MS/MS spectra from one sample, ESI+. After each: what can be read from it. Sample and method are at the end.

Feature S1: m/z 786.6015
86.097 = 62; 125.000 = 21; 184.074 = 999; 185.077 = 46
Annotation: phosphatidylcholine; PC 36:2; C44H84NO8P; [M+H]+. Sum composition; the individual chains are not resolved. Retention 35.7 min. Energy setting: 30.
Peak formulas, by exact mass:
184.074 C5H15NO4P+
86.097 C5H12N+

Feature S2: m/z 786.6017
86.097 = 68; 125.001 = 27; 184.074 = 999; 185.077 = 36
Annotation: Lipid: PC 36:2 (C44H84NO8P, [M+H]+). Retention 35.4 min. Energy setting: 30.
Peak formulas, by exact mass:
184.074 C5H15NO4P+
86.097 C5H12N+

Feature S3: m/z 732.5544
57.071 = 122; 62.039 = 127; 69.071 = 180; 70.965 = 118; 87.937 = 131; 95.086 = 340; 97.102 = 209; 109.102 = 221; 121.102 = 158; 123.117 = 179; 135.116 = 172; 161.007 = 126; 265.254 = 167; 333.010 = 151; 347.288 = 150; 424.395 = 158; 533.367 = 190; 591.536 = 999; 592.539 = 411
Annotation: PE 35:1, C40H78NO8P, [M+H]+; phosphatidylethanolamine by its class-specific fragments. Retention 36.0 min. Energy setting: 30.
Peak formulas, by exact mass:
591.536 C38H71O4+
265.254 C18H33O+
123.117 C9H15+
121.102 C9H13+
109.102 C8H13+
97.102 C7H13+
95.086 C7H11+
69.071 C5H9+
57.071 C4H9+

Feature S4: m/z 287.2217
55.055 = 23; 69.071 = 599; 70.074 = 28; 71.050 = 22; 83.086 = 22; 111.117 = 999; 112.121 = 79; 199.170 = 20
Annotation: C16H30O4, seen as [M+H]+. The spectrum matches 2,2,4-Trimethyl-1,3-pentadienol diisobutyrate, C(C)(C)C(OC(=O)C(C)C)C(C)(C)COC(=O)C(C)C (MSI level 2). Belongs to Carboxylic acids and derivatives. Retention 35.9 min. Energy setting: 30.
Peak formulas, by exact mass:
111.117 C8H15+
71.050 C4H7O+ from *C(=O)C(C)C
69.071 C5H9+
55.055 C4H7+

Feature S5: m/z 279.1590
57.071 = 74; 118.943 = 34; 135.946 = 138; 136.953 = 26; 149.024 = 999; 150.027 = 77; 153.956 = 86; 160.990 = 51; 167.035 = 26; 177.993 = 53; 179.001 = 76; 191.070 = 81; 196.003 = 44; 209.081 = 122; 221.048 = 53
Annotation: C16H23O4+; most likely C16H22O4 as [M+H]+. No structure assigned. Class: Benzene and substituted derivatives. (p = 1.00). Retention 36.0 min. Energy setting: 30.
Chance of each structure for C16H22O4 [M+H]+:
Dibutyl phthalate, CCCCOC(=O)c1ccccc1C(=O)OCCCC: 0.30
Diisobutyl phthalate, CC(C)COC(=O)c1ccccc1C(=O)OCC(C)C: 0.09
other: 0.61
Peak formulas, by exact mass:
209.081 C11H13O4+
191.070 C11H11O3+
149.024 C8H5O3+
57.071 C4H9+

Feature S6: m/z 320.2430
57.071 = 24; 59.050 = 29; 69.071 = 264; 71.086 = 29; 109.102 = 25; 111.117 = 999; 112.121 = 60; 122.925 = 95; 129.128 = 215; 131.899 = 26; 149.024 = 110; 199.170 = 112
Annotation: C16H34NO5+; most likely C16H30O5 as [M+NH4]+. No structure assigned. (p = 0.96). Retention 36.1 min. Energy setting: 30.
Peak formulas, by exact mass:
199.170 C12H23O2+
129.128 C8H17O+
111.117 C8H15+
69.071 C5H9+

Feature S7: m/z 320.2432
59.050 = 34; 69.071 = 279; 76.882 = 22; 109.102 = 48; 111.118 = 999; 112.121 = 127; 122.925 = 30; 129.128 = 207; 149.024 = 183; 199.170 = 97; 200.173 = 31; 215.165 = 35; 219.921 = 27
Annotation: C16H34NO5+; most likely C16H30O5 as [M+NH4]+. No structure assigned. (p = 0.96). Retention 35.4 min. Energy setting: 30.
Peak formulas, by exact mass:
199.170 C12H23O2+
129.128 C8H17O+
111.118 C8H15+
109.102 C8H13+
69.071 C5H9+

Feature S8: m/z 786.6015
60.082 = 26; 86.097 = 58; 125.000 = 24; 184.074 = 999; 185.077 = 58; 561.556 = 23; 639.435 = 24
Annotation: phosphatidylcholine; PC 36:2; C44H84NO8P; [M+H]+. Retention 36.0 min. Energy setting: 30.
Peak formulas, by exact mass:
184.074 C5H15NO4P+
86.097 C5H12N+

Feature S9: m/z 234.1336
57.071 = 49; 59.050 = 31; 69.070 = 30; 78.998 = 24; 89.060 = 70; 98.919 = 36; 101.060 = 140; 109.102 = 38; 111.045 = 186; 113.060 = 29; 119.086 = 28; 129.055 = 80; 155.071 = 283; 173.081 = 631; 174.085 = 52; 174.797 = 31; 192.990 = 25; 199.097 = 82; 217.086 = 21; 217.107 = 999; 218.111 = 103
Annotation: Ion formula C10H20NO5+; adduct and structure open. (p = 1.00). Retention 36.1 min. Energy setting: 30.
Peak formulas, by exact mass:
217.107 C10H17O5+
199.097 C10H15O4+
173.081 C8H13O4+
155.071 C8H11O3+
129.055 C6H9O3+
111.045 C6H7O2+
101.060 C5H9O2+
89.060 C4H9O2+
57.071 C4H9+

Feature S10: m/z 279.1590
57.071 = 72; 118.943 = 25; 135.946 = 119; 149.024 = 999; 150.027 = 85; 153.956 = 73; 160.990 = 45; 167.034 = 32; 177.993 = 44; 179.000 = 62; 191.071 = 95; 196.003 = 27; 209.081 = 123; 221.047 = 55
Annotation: C16H23O4+; most likely C16H22O4 as [M+H]+. No structure assigned. (p = 1.00). Retention 35.7 min. Energy setting: 30.
Chance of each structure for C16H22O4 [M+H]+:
Dibutyl phthalate, CCCCOC(=O)c1ccccc1C(=O)OCCCC: 0.30
Diisobutyl phthalate, CC(C)COC(=O)c1ccccc1C(=O)OCC(C)C: 0.09
other: 0.61
Peak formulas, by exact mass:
209.081 C11H13O4+
191.071 C11H11O3+
149.024 C8H5O3+
57.071 C4H9+

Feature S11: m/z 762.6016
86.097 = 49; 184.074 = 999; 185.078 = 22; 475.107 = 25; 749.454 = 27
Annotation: Fragments are those of a phosphatidylcholine. Mass fits PC 34:0, C42H84NO8P, as [M+H]+. Retention 36.1 min. Energy setting: 30.
Peak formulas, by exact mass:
184.074 C5H15NO4P+
86.097 C5H12N+

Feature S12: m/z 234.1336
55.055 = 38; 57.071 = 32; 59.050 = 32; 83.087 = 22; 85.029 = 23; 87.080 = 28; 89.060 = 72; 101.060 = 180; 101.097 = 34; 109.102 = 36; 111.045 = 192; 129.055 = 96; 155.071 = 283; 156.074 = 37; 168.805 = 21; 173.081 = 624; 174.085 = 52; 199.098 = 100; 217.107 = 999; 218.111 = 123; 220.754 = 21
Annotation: Ion formula C10H20NO5+; adduct and structure open. (p = 1.00). Retention 35.8 min. Energy setting: 30.
Peak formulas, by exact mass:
217.107 C10H17O5+
199.098 C10H15O4+
173.081 C8H13O4+
155.071 C8H11O3+
129.055 C6H9O3+
111.045 C6H7O2+
101.060 C5H9O2+
89.060 C4H9O2+

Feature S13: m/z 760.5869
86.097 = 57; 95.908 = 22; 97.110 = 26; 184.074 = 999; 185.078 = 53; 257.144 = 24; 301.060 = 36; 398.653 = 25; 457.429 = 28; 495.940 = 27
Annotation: [M+H]+ of PC 34:1, C42H82NO8P (rule-based lipid annotation). Retention 35.5 min. Energy setting: 30.
Peak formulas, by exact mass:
184.074 C5H15NO4P+
86.097 C5H12N+

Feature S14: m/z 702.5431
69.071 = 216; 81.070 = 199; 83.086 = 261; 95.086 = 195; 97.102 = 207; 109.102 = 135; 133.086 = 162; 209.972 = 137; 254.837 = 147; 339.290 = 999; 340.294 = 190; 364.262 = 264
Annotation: Ion formula C39H77NO7P+; adduct and structure open. Class: Glycerophospholipids. (p = 1.00). Retention 36.0 min. Energy setting: 30.
Peak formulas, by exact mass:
364.262 C18H39NO4P+
339.290 C21H39O3+
109.102 C8H13+
97.102 C7H13+
95.086 C7H11+
83.086 C6H11+
81.070 C6H9+
69.071 C5H9+

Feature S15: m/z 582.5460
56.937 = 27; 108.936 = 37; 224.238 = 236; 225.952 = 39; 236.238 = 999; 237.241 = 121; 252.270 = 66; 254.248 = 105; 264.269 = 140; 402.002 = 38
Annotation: Ion formula C36H72NO4+; adduct and structure open. Class: Sphingolipids. (p = 1.00). Retention 35.7 min. Energy setting: 30.
Peak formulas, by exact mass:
264.269 C18H34N+
254.248 C16H32NO+
252.270 C17H34N+
236.238 C16H30N+
224.238 C15H30N+

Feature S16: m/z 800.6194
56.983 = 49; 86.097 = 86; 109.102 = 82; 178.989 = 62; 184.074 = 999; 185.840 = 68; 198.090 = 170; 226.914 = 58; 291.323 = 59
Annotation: Ion formula C45H87NO8P+; adduct and structure open. Class: Glycerophospholipids. (p = 1.00). Retention 35.7 min. Energy setting: 30.
Peak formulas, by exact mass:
198.090 C6H17NO4P+
184.074 C5H15NO4P+
109.102 C8H13+
86.097 C5H12N+

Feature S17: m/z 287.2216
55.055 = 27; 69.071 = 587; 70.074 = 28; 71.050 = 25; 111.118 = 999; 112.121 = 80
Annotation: Level 2: 2,2,4-Trimethyl-1,3-pentadienol diisobutyrate | C16H30O4 | [M+H]+ | CC(C)C(=O)OCC(C)(C)C(OC(=O)C(C)C)C(C)C. Retention 35.6 min. Energy setting: 30.
Peak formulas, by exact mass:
111.118 C8H15+
71.050 C4H7O+ from *C(=O)C(C)C
69.071 C5H9+
55.055 C4H7+

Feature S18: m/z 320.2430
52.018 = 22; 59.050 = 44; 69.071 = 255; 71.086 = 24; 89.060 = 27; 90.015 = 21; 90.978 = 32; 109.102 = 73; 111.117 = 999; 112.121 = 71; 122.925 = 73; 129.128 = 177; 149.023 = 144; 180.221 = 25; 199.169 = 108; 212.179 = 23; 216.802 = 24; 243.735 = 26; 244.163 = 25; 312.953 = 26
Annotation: C16H34NO5+; most likely C16H30O5 as [M+NH4]+. No structure assigned. (p = 0.95). Retention 35.7 min. Energy setting: 30.
Peak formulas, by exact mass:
199.169 C12H23O2+
129.128 C8H17O+
111.117 C8H15+
109.102 C8H13+
69.071 C5H9+
59.050 C3H7O+

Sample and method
Species named by the depositors: Reticulitermes speratus
Instrument: Q Exactive
Sample: tissue: Primary king midgut content; isolate: PKMC_MT552; sex: male
Accession: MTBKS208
